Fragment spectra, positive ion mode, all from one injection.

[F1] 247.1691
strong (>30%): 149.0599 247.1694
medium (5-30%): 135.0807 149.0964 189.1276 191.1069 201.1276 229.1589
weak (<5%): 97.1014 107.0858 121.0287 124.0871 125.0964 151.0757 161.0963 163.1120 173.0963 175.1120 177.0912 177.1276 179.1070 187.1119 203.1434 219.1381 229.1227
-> The ion is C16H23O2+. Observed at 475 s.
Peak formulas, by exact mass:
247.1694 = C16H23O2+ precursor
229.1589 = C16H21O+ loss of H2O
219.1381 = C14H19O2+ loss of C2H4
201.1276 = C14H17O+ loss of C2H6O
191.1069 = C12H15O2+ loss of C4H8
189.1276 = C13H17O+ loss of C3H6O
187.1119 = C13H15O+ loss of C3H8O
179.1070 = C11H15O2+ loss of C5H8
177.0912 = C11H13O2+ loss of C5H10
175.1120 = C12H15O+ loss of C4H8O
173.0963 = C12H13O+ loss of C4H10O
163.1120 = C11H15O+ loss of C5H8O
149.0964 = C10H13O+ loss of C6H10O
149.0599 = C9H9O2+ loss of C7H14
135.0807 = C9H11O+
125.0964 = C8H13O+
107.0858 = C8H11+
97.1014 = C7H13+

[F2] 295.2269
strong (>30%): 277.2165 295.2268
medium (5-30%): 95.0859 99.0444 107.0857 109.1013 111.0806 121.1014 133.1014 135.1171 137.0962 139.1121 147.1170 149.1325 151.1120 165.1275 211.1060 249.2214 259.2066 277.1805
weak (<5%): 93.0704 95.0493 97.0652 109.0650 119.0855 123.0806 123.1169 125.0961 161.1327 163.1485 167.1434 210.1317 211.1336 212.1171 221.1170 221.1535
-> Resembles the [M+H]+ spectrum of FA 18:2;O (m/z 297.2424); the precursor differs by -H2. Likely C18H30O3, observed as [M+H]+. The scaffold is a hypothesis. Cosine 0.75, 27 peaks. Observed at 487 s.
Peak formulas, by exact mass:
295.2268 = C18H31O3+ precursor
277.2165 = C18H29O2+ loss of H2O
259.2066 = C18H27O+ loss of 2 H2O
249.2214 = C17H29O+ loss of CH2O2
221.1535 = C14H21O2+ loss of C4H10O
167.1434 = C11H19O+
165.1275 = C11H17O+
163.1485 = C12H19+
161.1327 = C12H17+
151.1120 = C10H15O+
149.1325 = C11H17+
147.1170 = C11H15+
139.1121 = C9H15O+
137.0962 = C9H13O+
135.1171 = C10H15+
133.1014 = C10H13+
125.0961 = C8H13O+
123.1169 = C9H15+
121.1014 = C9H13+
119.0855 = C9H11+
111.0806 = C7H11O+
109.1013 = C8H13+
109.0650 = C7H9O+
107.0857 = C8H11+
97.0652 = C6H9O+
95.0859 = C7H11+
93.0704 = C7H9+

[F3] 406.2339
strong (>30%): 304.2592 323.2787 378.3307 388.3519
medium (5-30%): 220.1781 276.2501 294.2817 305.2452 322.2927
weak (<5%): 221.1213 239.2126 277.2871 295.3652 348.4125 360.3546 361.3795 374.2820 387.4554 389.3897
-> No confident match or formula. Observed at 504 s.

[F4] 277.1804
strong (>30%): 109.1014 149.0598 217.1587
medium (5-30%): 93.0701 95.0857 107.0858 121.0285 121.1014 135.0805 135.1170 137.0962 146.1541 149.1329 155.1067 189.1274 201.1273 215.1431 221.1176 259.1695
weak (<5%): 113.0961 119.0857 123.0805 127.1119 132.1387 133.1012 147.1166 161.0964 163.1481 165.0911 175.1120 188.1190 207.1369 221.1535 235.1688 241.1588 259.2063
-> Likely formula C17H24O3 ([M+H]+, ion C17H25O3+). Observed at 545 s.
Peak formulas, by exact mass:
259.1695 = C17H23O2+ loss of H2O
221.1176 = C13H17O3+ loss of C4H8
217.1587 = C15H21O+ loss of C2H4O2
215.1431 = C15H19O+ loss of C2H6O2
201.1273 = C14H17O+ loss of C3H8O2
189.1274 = C13H17O+ loss of C4H8O2
155.1067 = C9H15O2+
149.1329 = C11H17+
149.0598 = C9H9O2+
137.0962 = C9H13O+
135.1170 = C10H15+
135.0805 = C9H11O+
121.1014 = C9H13+
121.0285 = C7H5O2+
109.1014 = C8H13+
107.0858 = C8H11+
95.0857 = C7H11+
93.0701 = C7H9+

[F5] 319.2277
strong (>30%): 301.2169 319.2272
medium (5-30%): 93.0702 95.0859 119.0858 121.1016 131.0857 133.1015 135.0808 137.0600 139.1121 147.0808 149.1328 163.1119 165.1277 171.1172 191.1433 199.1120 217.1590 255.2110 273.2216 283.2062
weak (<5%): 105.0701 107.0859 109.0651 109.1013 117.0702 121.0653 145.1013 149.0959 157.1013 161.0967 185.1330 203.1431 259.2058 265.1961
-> The ion is C20H31O3+. Observed at 550 s.
Peak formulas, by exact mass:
319.2272 = C20H31O3+ precursor
301.2169 = C20H29O2+ loss of H2O
283.2062 = C20H27O+ loss of 2 H2O
273.2216 = C19H29O+ loss of CH2O2
265.1961 = C20H25+ loss of 3 H2O
259.2058 = C18H27O+ loss of C2H4O2
255.2110 = C19H27+ loss of CH2O2 + H2O
217.1590 = C15H21O+
203.1431 = C14H19O+
191.1433 = C13H19O+
185.1330 = C14H17+
171.1172 = C13H15+
165.1277 = C11H17O+
163.1119 = C11H15O+
161.0967 = C11H13O+
157.1013 = C12H13+
149.1328 = C11H17+
149.0959 = C10H13O+
147.0808 = C10H11O+
145.1013 = C11H13+
139.1121 = C9H15O+
137.0600 = C8H9O2+
135.0808 = C9H11O+
133.1015 = C10H13+
131.0857 = C10H11+
121.1016 = C9H13+
121.0653 = C8H9O+
119.0858 = C9H11+
117.0702 = C9H9+
109.1013 = C8H13+
109.0651 = C7H9O+
107.0859 = C8H11+
105.0701 = C8H9+
95.0859 = C7H11+
93.0702 = C7H9+

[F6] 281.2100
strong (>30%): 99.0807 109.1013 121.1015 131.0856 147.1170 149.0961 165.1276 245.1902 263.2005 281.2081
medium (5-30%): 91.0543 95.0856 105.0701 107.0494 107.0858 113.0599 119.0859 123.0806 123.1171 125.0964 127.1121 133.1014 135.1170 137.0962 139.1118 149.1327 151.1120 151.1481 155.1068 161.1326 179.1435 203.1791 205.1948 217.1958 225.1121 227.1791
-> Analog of FA 18:2;O; mass difference -16.0313, -CH4. Ion C17H29O3+, neutral C17H28O3. The link is tentative. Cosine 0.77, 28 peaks. Observed at 586 s.
Peak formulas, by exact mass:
281.2081 = C17H29O3+ precursor
263.2005 = C17H27O2+ loss of H2O
245.1902 = C17H25O+ loss of 2 H2O
227.1791 = C17H23+ loss of 3 H2O
217.1958 = C16H25+ loss of CH2O2 + H2O
179.1435 = C12H19O+
165.1276 = C11H17O+
161.1326 = C12H17+
151.1481 = C11H19+
151.1120 = C10H15O+
149.1327 = C11H17+
149.0961 = C10H13O+
147.1170 = C11H15+
139.1118 = C9H15O+
137.0962 = C9H13O+
135.1170 = C10H15+
133.1014 = C10H13+
131.0856 = C10H11+
127.1121 = C8H15O+
123.1171 = C9H15+
123.0806 = C8H11O+
121.1015 = C9H13+
119.0859 = C9H11+
109.1013 = C8H13+
107.0858 = C8H11+
105.0701 = C8H9+
99.0807 = C6H11O+
95.0856 = C7H11+
91.0543 = C7H7+

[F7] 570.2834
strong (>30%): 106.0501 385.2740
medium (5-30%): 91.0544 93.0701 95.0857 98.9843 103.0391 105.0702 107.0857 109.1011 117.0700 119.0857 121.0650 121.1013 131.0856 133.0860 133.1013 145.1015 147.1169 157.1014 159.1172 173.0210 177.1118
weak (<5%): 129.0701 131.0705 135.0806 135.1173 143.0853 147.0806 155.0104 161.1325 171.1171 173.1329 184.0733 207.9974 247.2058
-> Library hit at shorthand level: LPS 22:6 | C28H44NO9P | [M+H]+. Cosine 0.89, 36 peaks. Observed at 592 s.
Peak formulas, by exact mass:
173.1329 = C13H17+
173.0210 = C3H10O6P+
171.1171 = C13H15+
161.1325 = C12H17+
159.1172 = C12H15+
157.1014 = C12H13+
155.0104 = C3H8O5P+
147.1169 = C11H15+
147.0806 = C10H11O+
145.1015 = C11H13+
143.0853 = C11H11+
135.1173 = C10H15+
135.0806 = C9H11O+
133.1013 = C10H13+
131.0856 = C10H11+
129.0701 = C10H9+
121.1013 = C9H13+
119.0857 = C9H11+
117.0700 = C9H9+
109.1011 = C8H13+
107.0857 = C8H11+
106.0501 = C3H8NO3+
105.0702 = C8H9+
98.9843 = H4O4P+
95.0857 = C7H11+
93.0701 = C7H9+
91.0544 = C7H7+

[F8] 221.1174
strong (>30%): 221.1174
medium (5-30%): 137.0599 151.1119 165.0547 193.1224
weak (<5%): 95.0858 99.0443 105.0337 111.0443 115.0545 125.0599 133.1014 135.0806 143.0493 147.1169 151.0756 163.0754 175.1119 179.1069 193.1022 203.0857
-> The ion is C13H17O3+. Observed at 609 s.
Peak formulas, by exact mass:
221.1174 = C13H17O3+ precursor
193.1224 = C12H17O2+ loss of CO
175.1119 = C12H15O+ loss of CH2O2
165.0547 = C9H9O3+ loss of C4H8
151.1119 = C10H15O+ loss of C3H2O2
137.0599 = C8H9O2+ loss of C5H8O
133.1014 = C10H13+ loss of C3H4O3
125.0599 = C7H9O2+ loss of C6H8O
115.0545 = C9H7+
111.0443 = C6H7O2+

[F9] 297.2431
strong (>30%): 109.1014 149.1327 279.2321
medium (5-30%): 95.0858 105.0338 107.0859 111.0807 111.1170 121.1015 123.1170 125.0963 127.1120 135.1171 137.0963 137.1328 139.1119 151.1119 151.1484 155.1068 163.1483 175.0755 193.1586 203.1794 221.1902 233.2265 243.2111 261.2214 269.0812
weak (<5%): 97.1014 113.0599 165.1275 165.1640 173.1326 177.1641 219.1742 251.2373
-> The ion is C18H33O3+. Observed at 630 s.
Peak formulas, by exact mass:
279.2321 = C18H31O2+ loss of H2O
261.2214 = C18H29O+ loss of 2 H2O
243.2111 = C18H27+ loss of 3 H2O
233.2265 = C17H29+ loss of CH2O2 + H2O
221.1902 = C15H25O+ loss of C3H8O2
219.1742 = C15H23O+ loss of C3H10O2
203.1794 = C15H23+ loss of C3H10O3
193.1586 = C13H21O+
165.1275 = C11H17O+
163.1483 = C12H19+
155.1068 = C9H15O2+
151.1484 = C11H19+
151.1119 = C10H15O+
149.1327 = C11H17+
139.1119 = C9H15O+
137.1328 = C10H17+
137.0963 = C9H13O+
135.1171 = C10H15+
127.1120 = C8H15O+
125.0963 = C8H13O+
123.1170 = C9H15+
121.1015 = C9H13+
111.1170 = C8H15+
111.0807 = C7H11O+
109.1014 = C8H13+
107.0859 = C8H11+
105.0338 = C7H5O+
97.1014 = C7H13+
95.0858 = C7H11+

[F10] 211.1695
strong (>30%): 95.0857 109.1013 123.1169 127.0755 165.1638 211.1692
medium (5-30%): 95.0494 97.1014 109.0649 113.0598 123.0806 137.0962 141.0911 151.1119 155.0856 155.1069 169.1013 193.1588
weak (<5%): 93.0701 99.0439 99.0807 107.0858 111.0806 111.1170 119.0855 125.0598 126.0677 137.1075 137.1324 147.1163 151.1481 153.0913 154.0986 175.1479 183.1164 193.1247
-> Likely formula C13H22O2 ([M+H]+, ion C13H23O2+). Observed at 664 s.
Peak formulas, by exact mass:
211.1692 = C13H23O2+ precursor
193.1588 = C13H21O+ loss of H2O
165.1638 = C12H21+ loss of CH2O2
155.1069 = C9H15O2+ loss of C4H8
153.0913 = C9H13O2+ loss of C4H10
151.1119 = C10H15O+ loss of C3H8O
141.0911 = C8H13O2+ loss of C5H10
137.1324 = C10H17+ loss of C3H6O2
137.0962 = C9H13O+ loss of C4H10O
127.0755 = C7H11O2+ loss of C6H12
125.0598 = C7H9O2+ loss of C6H14
123.1169 = C9H15+ loss of C4H8O2
123.0806 = C8H11O+ loss of C5H12O
113.0598 = C6H9O2+ loss of C7H14
111.1170 = C8H15+
109.1013 = C8H13+
109.0649 = C7H9O+
99.0807 = C6H11O+
97.1014 = C7H13+
95.0857 = C7H11+
95.0494 = C6H7O+
Ranked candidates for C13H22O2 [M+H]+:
0.17 2-heptyl-3,4-dimethyl-2H-furan-5-one, CCCCCCCC1OC(=O)C(C)=C1C
0.04 5-methyl-3-(5-methylheptyl)furan-2(5H)-one, CCC(C)CCCCC1=CC(C)OC1=O
0.03 3-nonylideneoxolan-2-one, CCCCCCCCC=C1CCOC1=O
0.76 other

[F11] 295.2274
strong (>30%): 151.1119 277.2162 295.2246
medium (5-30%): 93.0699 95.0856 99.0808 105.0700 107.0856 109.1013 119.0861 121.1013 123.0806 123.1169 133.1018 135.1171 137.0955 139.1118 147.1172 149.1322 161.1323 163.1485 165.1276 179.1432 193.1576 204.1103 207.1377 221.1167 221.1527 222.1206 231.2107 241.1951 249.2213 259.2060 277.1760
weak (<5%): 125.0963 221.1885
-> Likely formula C18H30O3 ([M+H]+, ion C18H31O3+). Observed at 681 s.
Peak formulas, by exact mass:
295.2246 = C18H31O3+ precursor
277.2162 = C18H29O2+ loss of H2O
259.2060 = C18H27O+ loss of 2 H2O
249.2213 = C17H29O+ loss of CH2O2
241.1951 = C18H25+ loss of 3 H2O
231.2107 = C17H27+ loss of CH2O2 + H2O
221.1885 = C15H25O+ loss of C3H6O2
221.1527 = C14H21O2+ loss of C4H10O
207.1377 = C13H19O2+ loss of C5H12O
193.1576 = C13H21O+
179.1432 = C12H19O+
165.1276 = C11H17O+
163.1485 = C12H19+
161.1323 = C12H17+
151.1119 = C10H15O+
149.1322 = C11H17+
147.1172 = C11H15+
139.1118 = C9H15O+
137.0955 = C9H13O+
135.1171 = C10H15+
133.1018 = C10H13+
125.0963 = C8H13O+
123.1169 = C9H15+
123.0806 = C8H11O+
121.1013 = C9H13+
119.0861 = C9H11+
109.1013 = C8H13+
107.0856 = C8H11+
105.0700 = C8H9+
99.0808 = C6H11O+
95.0856 = C7H11+
93.0699 = C7H9+

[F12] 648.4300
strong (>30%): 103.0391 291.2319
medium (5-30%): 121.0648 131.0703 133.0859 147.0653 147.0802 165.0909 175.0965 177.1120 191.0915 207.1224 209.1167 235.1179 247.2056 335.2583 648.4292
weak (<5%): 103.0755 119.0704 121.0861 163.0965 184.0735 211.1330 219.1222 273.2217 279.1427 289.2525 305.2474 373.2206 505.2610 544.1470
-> Likely formula C33H58O11 ([M+NH4]+, ion C33H62NO11+). Observed at 683 s.
Peak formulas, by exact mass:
648.4292 = C33H62NO11+ precursor
335.2583 = C21H35O3+
291.2319 = C19H31O2+
273.2217 = C19H29O+
247.2056 = C17H27O+
235.1179 = C10H19O6+
219.1222 = C10H19O5+
209.1167 = C12H17O3+
207.1224 = C9H19O5+
191.0915 = C8H15O5+
177.1120 = C8H17O4+
175.0965 = C8H15O4+
165.0909 = C10H13O2+
163.0965 = C7H15O4+
147.0802 = C10H11O+
147.0653 = C6H11O4+
133.0859 = C6H13O3+
131.0703 = C6H11O3+
121.0648 = C8H9O+
103.0391 = C4H7O3+
Ranked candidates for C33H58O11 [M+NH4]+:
0.19 CCCCCCCCCc1ccc(OCCOCCOCCOCCOCCOCCOCCOCCOCC(=O)O)cc1 (in silico)
0.05 CCC(C)CCC(CC)c1ccc(OCCOCCOCCOCCOCCOCCOCCOCCOCC(=O)O)cc1
0.76 other

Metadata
Source: Mus musculus; MERS coronavirus
Acquired on: LTQ Orbitrap Velos
Run details: dose: 5x10^4 pfu; treatment: icMERS-CoV MA1 infection, 5x10^4 pfu; strain: C57BL/6J-hDPP4; time: day 2; method: lipidomics LC-MS/MS positive mode, LTQ Orbitrap Velos, HSS T3; material: lung
Data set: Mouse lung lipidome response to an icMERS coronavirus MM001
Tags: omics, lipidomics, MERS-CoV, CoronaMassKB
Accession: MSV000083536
